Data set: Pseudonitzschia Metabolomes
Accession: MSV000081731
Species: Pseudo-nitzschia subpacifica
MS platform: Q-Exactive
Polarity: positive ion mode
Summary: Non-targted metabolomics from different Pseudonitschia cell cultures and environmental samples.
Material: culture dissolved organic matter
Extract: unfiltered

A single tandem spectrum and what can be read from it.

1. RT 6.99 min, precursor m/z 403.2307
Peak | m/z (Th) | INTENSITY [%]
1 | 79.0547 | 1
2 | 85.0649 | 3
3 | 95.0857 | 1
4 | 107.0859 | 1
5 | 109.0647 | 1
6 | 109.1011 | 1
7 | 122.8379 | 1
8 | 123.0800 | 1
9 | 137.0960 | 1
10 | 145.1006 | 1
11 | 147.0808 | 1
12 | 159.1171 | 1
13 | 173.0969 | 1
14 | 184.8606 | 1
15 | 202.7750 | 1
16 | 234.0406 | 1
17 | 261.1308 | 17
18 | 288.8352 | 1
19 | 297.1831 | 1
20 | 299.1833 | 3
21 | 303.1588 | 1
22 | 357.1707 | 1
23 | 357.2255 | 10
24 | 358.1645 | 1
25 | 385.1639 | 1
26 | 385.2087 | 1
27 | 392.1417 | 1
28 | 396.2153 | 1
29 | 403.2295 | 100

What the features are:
1 (403.2307): Ion C18H36NaO8+, likely [M+Na]+ of C18H36O8; structure open. Another ion of the same compound would help confirm this. Estimated probability 0.91.
Assigned peaks: 79.0547 = C6H7+; 85.0649 = C5H9O+; 95.0857 = C7H11+; 107.0859 = C8H11+; 109.0647 = C7H9O+; 109.1011 = C8H13+; 123.0800 = C8H11O+; 137.0960 = C9H13O+; 145.1006 = C11H13+; 147.0808 = C10H11O+; 159.1171 = C12H15+; 173.0969 = C12H13O+; 261.1308 = C10H22NaO6+; 299.1833 = C14H28NaO5+; 357.2255 = C17H34NaO6+ (CH2O2 lost); 403.2295 = C18H36NaO8+ precursor
